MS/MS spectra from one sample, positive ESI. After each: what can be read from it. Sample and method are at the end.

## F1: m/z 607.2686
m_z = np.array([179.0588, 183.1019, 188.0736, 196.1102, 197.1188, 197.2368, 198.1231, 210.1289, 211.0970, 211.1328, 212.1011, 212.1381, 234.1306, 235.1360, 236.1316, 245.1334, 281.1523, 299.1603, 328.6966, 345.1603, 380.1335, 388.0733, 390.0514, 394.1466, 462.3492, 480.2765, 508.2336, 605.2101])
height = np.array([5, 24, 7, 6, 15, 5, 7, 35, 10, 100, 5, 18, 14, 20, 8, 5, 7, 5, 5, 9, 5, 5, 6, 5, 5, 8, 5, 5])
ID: Not annotated. RT = 4.0 min

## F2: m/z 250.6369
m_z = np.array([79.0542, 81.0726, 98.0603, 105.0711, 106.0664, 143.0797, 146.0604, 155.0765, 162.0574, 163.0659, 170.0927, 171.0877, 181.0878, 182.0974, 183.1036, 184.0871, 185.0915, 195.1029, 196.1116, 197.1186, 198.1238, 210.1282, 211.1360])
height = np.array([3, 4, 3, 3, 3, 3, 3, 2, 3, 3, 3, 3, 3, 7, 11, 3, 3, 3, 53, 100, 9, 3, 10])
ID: No annotation. RT = 4.8 min

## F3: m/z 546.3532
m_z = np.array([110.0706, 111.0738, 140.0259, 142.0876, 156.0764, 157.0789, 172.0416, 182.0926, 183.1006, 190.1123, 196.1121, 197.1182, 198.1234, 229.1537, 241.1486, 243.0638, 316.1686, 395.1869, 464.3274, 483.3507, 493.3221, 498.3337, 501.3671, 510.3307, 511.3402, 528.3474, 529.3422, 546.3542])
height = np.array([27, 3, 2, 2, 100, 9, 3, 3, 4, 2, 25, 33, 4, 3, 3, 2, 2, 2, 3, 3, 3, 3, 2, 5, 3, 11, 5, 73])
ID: Likely formula C30H47N3O6 ([M+H]+, ion C30H48N3O6+). Class: Steroids and steroid derivatives. (p = 0.94). RT = 4.0 min.
Ranked candidates for C30H47N3O6 [M+H]+: CC(CCC(=O)O)C1CCC2C3C(O)CC4CC(NC(Cc5cnc[nH]5)C(=O)O)CCC4(C)C3CC(O)C12C, p=27%; His-bMCA, CC(CCC(=O)NC(Cc1cnc[nH]1)C(=O)O)C1CCC2C3C(O)C(O)C4CC(O)CCC4(C)C3CCC12C (in silico), p=6%; something else, p=67%
Annotated peaks: m/z 546.3542 C30H48N3O6+ (precursor); m/z 510.3307 C30H44N3O4+ loss of 2 H2O; m/z 196.1121 C14H14N+; m/z 156.0764 C6H10N3O2+; m/z 110.0706 C5H8N3+

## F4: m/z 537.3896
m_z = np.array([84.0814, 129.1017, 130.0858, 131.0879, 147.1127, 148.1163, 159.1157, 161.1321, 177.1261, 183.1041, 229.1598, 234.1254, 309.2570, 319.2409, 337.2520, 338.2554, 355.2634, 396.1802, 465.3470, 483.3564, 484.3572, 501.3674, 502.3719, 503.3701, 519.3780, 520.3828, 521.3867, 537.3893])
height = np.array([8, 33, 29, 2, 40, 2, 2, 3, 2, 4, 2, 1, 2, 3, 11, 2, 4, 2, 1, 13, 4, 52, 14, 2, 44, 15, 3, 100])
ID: Likely formula C30H52N2O6 ([M+H]+, ion C30H53N2O6+). Class: Steroids and steroid derivatives. (p = 0.98). RT = 4.0 min.
Annotated peaks: m/z 537.3893 C30H53N2O6+ (precursor); m/z 519.3780 C30H51N2O5+ loss of H2O; m/z 501.3674 C30H49N2O4+ loss of 2 H2O; m/z 483.3564 C30H47N2O3+ loss of 3 H2O; m/z 161.1321 C12H17+; m/z 159.1157 C12H15+; m/z 147.1127 C6H15N2O2+; m/z 130.0858 C6H12NO2+; m/z 129.1017 C6H13N2O+; m/z 84.0814 C5H10N+

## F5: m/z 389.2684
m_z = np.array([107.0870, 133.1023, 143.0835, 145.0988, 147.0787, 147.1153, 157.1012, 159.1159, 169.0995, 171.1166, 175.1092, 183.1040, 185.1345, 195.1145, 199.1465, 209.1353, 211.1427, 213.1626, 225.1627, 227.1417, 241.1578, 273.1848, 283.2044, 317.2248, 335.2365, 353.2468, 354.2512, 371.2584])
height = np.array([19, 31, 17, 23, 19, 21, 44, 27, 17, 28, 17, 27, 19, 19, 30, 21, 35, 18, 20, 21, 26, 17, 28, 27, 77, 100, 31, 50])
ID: Composition C24H37O4+; not identified further. Class: Steroids and steroid derivatives. (p = 1.00). RT = 4.3 min.
Ranked candidates: 3,12-Diketocholanic acid, CC(CCC(=O)O)C1CCC2C3CCC4CC(=O)CCC4(C)C3CC(=O)C12C as [M+H]+, p=11%; CC(CCC(=O)O)C1CCC2C3C(O)C(O)C4CC(O)CCC4(C)C3CC(O)C12C as [M+H-2H2O]+, p=10%; 3,7-Diketocholanic acid, CC(CCC(=O)O)C1CCC2C3C(=O)CC4CC(=O)CCC4(C)C3CCC12C as [M+H]+, p=4%; something else, p=75%
Annotated peaks: m/z 371.2584 C24H35O3+ loss of H2O; m/z 353.2468 C24H33O2+ loss of 2 H2O; m/z 335.2365 C24H31O+ loss of 3 H2O; m/z 317.2248 C24H29+ loss of H8O4; m/z 283.2044 C20H27O+; m/z 273.1848 C18H25O2+; m/z 241.1578 C17H21O+; m/z 227.1417 C16H19O+; m/z 225.1627 C17H21+; m/z 213.1626 C16H21+; m/z 171.1166 C13H15+; m/z 159.1159 C12H15+; m/z 157.1012 C12H13+

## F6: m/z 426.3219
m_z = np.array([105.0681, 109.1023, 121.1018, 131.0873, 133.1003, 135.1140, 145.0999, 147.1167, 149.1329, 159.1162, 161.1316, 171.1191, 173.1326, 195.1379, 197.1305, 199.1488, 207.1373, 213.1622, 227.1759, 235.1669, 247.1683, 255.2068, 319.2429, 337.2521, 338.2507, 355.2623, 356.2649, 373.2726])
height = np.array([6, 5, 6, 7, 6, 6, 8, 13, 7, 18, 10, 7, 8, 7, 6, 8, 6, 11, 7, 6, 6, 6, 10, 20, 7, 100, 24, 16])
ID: Tentative: cholic acid (C24H40O5, [M+NH4]+), CC(CCC(=O)O)C1CCC2C3C(O)CC4CC(O)CCC4(C)C3CC(O)C12C, or a close isomer. Compound class: Steroids and steroid derivatives. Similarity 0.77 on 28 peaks. RT = 5.0 min.
Annotated peaks: m/z 373.2726 C24H37O3+ loss of 2 H2O + NH3; m/z 355.2623 C24H35O2+ loss of H9NO3; m/z 337.2521 C24H33O+ loss of H11NO4; m/z 213.1622 C16H21+; m/z 207.1373 C13H19O2+; m/z 173.1326 C13H17+; m/z 161.1316 C12H17+; m/z 159.1162 C12H15+; m/z 149.1329 C11H17+; m/z 147.1167 C11H15+; m/z 145.0999 C11H13+; m/z 133.1003 C10H13+; m/z 121.1018 C9H13+

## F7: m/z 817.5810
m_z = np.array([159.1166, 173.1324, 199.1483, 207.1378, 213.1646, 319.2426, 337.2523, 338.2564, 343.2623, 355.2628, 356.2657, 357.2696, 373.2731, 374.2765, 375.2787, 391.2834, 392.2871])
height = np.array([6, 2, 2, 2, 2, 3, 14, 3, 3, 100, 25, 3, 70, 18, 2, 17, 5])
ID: Composition C48H81O10+; not identified further. Class: Steroids and steroid derivatives. (p = 1.00). RT = 5.0 min.
Ranked candidates for C24H40O5 [2M+H]+: cholic acid, CC(CCC(=O)O)C1CCC2C3C(O)CC4CC(O)CCC4(C)C3CC(O)C12C, p=30%; something else, p=70%
Annotated peaks: m/z 391.2834 C24H39O4+; m/z 373.2731 C24H37O3+; m/z 355.2628 C24H35O2+; m/z 337.2523 C24H33O+; m/z 159.1166 C12H15+

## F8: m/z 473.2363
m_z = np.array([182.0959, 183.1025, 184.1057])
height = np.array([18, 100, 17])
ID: Unassigned. RT = 4.4 min

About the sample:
Sample origin: Mus musculus
Instrument: impact
Sample metadata: health: healthy; method: C18 RP-UHPLC, Bruker Maxis Impact, positive ESI; material: caecum tissue; extract: methanol-water (1:1)
Title: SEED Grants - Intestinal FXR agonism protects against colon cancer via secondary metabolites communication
